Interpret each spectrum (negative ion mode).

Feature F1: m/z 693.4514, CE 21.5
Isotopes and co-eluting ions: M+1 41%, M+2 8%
(693.4435,100) [precursor]
(279.2329,59) [C18H31O2-]
(415.2254,58) [C21H36O6P-]
(413.2096,52) [C21H34O6P-]
(277.2171,48) [C18H29O2-]
(152.9948,38) [C3H6O5P-]
(78.9575,25)
(175.0391,23) [C10H7O3-]
(433.2360,20) [C21H38O7P-]
(431.2192,16) [C21H36O7P-]
Interpretation: phosphatidic acid; PA 18:2_18:3; C39H67O8P; [M-H]-. RT = 11.0 min

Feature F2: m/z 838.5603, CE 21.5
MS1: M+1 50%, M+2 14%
(778.5386,100) [C44H77NO8P-]
(277.2170,64) [C18H29O2-]
(293.2487,58) [C19H33O2-]
(219.0387,7)
(518.3249,5) [C26H49NO7P-]
(219.0562,4)
(711.6928,4)
(319.0742,3)
(537.4240,3)
Interpretation: Level 3: PC 18:3_19:2 | C45H80NO8P | [M+HCOO]-. Double-bond positions are not determined. RT = 11.0 min

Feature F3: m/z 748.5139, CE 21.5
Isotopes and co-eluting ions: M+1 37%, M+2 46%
(712.5375,100) [C40H74NO9-]
(748.5056,29) [precursor]
(89.0231,11)
(532.4764,10)
(524.3460,6)
(119.0339,6) [C4H7O4-]
(164.1721,6)
Interpretation: Ion C40H75ClNO9-, likely [M+Cl]- of C40H75NO9; structure open. Class: Sphingolipids. RT = 11.0 min

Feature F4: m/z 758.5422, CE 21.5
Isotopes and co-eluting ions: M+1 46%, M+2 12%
(712.5366,100) [C40H74NO9-]
(532.4733,20) [C34H62NO3-]
(89.0228,16)
(119.0336,13)
(179.0550,8) [C6H11O6-]
(550.4835,8) [C34H64NO4-]
(101.0229,7)
(59.0123,7)
(71.0123,5)
(113.0230,4)
Interpretation: Composition C41H76NO11-; not identified further. Class: Sphingolipids. RT = 11.0 min

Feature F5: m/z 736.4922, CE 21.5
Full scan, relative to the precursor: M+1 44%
(277.2171,100) [C18H29O2-]
(279.2328,85) [C18H31O2-]
(736.4923,42) [precursor]
(476.2788,6) [C23H43NO7P-]
(474.2625,5) [C23H41NO7P-]
Interpretation: [M-H]- of PE 18:2_18:3, C41H72NO8P (rule-based lipid annotation). RT = 11.0 min

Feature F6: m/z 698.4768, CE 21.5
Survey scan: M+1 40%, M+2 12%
(277.2171,100) [C18H29O2-]
(698.4771,38) [precursor]
(241.2170,33) [C15H29O2-]
(279.2333,15) [C18H31O2-]
(438.2601,9)
(239.2006,5) [C15H27O2-]
(158.9748,3)
Interpretation: Tentative composition C38H69NO8P-. RT = 11.1 min

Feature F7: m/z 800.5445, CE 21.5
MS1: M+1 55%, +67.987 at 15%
(740.5238,100) [C41H75NO8P-]
(253.2173,42) [C16H29O2-]
(279.2327,41) [C18H31O2-]
(69.8832,37)
(277.2161,19) [C18H29O2-]
(69.8791,9)
(226.2436,6)
(361.2910,5)
(95.9455,4)
Interpretation: Lipid: PC 16:1_18:2 (C42H78NO8P, [M+HCOO]-). Double-bond positions are not determined. RT = 11.1 min

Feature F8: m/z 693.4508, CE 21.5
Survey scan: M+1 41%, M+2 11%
(693.4453,100) [precursor]
(415.2250,77) [C21H36O6P-]
(279.2327,69) [C18H31O2-]
(277.2170,63) [C18H29O2-]
(413.2098,62) [C21H34O6P-]
(152.9947,43)
(433.2365,31) [C21H38O7P-]
(78.9575,23)
(175.0388,21)
(431.2207,19) [C21H36O7P-]
Interpretation: phosphatidic acid; PA 18:2_18:3; C39H67O8P; [M-H]-. Chain lengths come from the fragments; sn-positions and double-bond positions are open. RT = 11.1 min

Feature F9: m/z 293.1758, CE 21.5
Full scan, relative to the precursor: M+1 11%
(236.1051,100) [C13H16O4-•]
(293.1759,63) [precursor]
(221.1542,56) [C14H21O2-]
(161.9211,7)
(74.0154,7)
Interpretation: Composition C17H25O4-; not identified further. RT = 11.2 min

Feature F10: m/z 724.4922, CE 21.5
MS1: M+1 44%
(279.2329,100) [C18H31O2-]
(265.2172,72) [C17H29O2-]
(724.4928,47) [precursor]
(277.2169,8) [C18H29O2-]
(267.2319,7) [C17H31O2-]
(589.9682,4)
(279.2640,4)
(163.8469,4)
(306.1104,4)
(96.8999,4)
Interpretation: Ion C40H71NO8P-, likely [M-H]- of C40H72NO8P; structure open. Class: Glycerophospholipids. RT = 11.2 min

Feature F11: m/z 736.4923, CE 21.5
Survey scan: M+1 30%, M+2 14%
(279.2325,100) [C18H31O2-]
(277.2171,94) [C18H29O2-]
(736.4922,51) [precursor]
(158.9747,14)
(476.2780,8) [C23H43NO7P-]
(474.2611,7) [C23H41NO7P-]
(288.1766,6)
(669.6917,6)
(556.0514,6)
(444.9586,5)
Interpretation: Ion C41H71NO8P-, likely [M-H]- of C41H72NO8P; structure open. Class: Glycerophospholipids. RT = 11.2 min

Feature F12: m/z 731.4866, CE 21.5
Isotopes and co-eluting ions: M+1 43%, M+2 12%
(731.4874,100) [precursor]
(241.2177,38) [C15H29O2-]
(279.2333,28) [C18H31O2-]
(152.9943,7)
(253.2178,6) [C16H29O2-]
(267.2345,5)
(398.2615,5) [C29H34O-•]
(534.1254,4)
(356.9639,4)
(527.4293,4)
Interpretation: PG 15:0_18:2, C39H73O10P, [M-H]-; phosphatidylglycerol (or its isomer BMP) by its class-specific fragments. RT = 11.2 min

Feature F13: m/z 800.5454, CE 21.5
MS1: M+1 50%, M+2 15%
(740.5235,100) [C41H75NO8P-]
(253.2171,57) [C16H29O2-]
(279.2328,54) [C18H31O2-]
(277.2165,11) [C18H29O2-]
(87.0072,4)
(255.2330,4)
(504.3103,4)
Interpretation: phosphatidylcholine; PC 16:1_18:2; C42H78NO8P; [M+HCOO]-. RT = 11.3 min

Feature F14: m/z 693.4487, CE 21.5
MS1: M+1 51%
(693.4576,100)
(279.2327,78) [C18H31O2-]
(415.2252,77) [C21H36O6P-]
(277.2169,67) [C18H29O2-]
(413.2097,62) [C21H34O6P-]
(152.9948,50) [C3H6O5P-]
(78.9575,28)
(433.2357,27) [C21H38O7P-]
(431.2191,27) [C21H36O7P-]
(227.2006,16) [C14H27O2-]
Interpretation: phosphatidic acid; PA 18:2_18:3; C39H67O8P; [M-H]-. Double-bond positions are not determined. RT = 11.3 min

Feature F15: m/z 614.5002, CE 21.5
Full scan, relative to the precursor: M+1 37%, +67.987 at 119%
(568.4934,100) [C34H66NO5-]
(375.3039,5)
(168.0656,4) [C8H10NO3-]
(164.1604,4)
(433.0451,4)
(437.5110,4)
(425.7597,4)
Interpretation: Composition C35H68NO7-; not identified further. RT = 11.4 min

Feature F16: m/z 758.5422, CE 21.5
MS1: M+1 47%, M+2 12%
(712.5366,100) [C40H74NO9-]
(532.4745,22) [C34H62NO3-]
(89.0229,15)
(119.0335,11)
(179.0547,9)
(550.4832,9) [C34H64NO4-]
(101.0229,9)
(59.0122,9)
(71.0123,6)
(113.0229,4)
Interpretation: Composition C41H76NO11-; not identified further. Class: Sphingolipids. RT = 11.4 min

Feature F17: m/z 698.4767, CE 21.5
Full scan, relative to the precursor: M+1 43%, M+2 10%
(279.2328,100) [C18H31O2-]
(698.4768,37) [precursor]
(239.2012,30) [C15H27O2-]
(263.2010,9) [C17H27O2-]
(436.2478,7) [C20H39NO7P-]
Interpretation: Level 3: PE 15:1_18:2 | C38H70NO8P | [M-H]-. Double-bond positions are not determined. RT = 11.4 min

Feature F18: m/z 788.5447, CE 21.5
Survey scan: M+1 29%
(728.5225,100) [C40H75NO8P-]
(241.2168,65) [C15H29O2-]
(279.2336,39) [C18H31O2-]
(80.9487,5)
(319.2839,5)
(349.2121,5)
(149.9361,4)
(212.2243,4)
(264.7107,4)
Interpretation: Lipid: PC 15:0_18:2 (C41H78NO8P, [M+HCOO]-). RT = 11.4 min

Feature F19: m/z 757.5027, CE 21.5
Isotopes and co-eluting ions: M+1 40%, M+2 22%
(757.4983,100) [precursor]
(269.2481,49) [C17H33O2-]
(277.2166,20) [C18H29O2-]
(158.9740,7)
(413.2086,6) [C21H34O6P-]
(279.2335,5) [C18H31O2-]
(152.9948,5) [C3H6O5P-]
(183.9563,4)
(733.3692,4)
(66.9230,4)
Interpretation: Lipid: PG 17:0_18:3 (C41H75O10P, [M-H]-). Chain lengths come from the fragments; sn-positions and double-bond positions are open. RT = 11.4 min

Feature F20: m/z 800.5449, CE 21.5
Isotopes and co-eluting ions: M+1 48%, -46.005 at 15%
(740.5236,100) [C41H75NO8P-]
(279.2328,51) [C18H31O2-]
(253.2170,41) [C16H29O2-]
(277.2168,18) [C18H29O2-]
(255.2328,7) [C16H31O2-]
(281.2481,3)
(251.2020,3)
Interpretation: phosphatidylcholine; PC 16:1_18:2; C42H78NO8P; [M+HCOO]-. RT = 11.4 min

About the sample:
Source: Solanum lycopersicum
Mass spectrometer: Thermo Q Exactive Plus Orbitrap
Preparation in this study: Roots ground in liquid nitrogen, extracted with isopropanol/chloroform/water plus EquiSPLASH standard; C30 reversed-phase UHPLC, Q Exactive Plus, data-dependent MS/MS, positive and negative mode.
Sample: material: roots; treatment: hypoxia (48 h waterlogging); method: C30 reversed phase, negative mode; extract: isopropanol/chloroform/methanol lipid extraction; strain: Moneymaker
Title: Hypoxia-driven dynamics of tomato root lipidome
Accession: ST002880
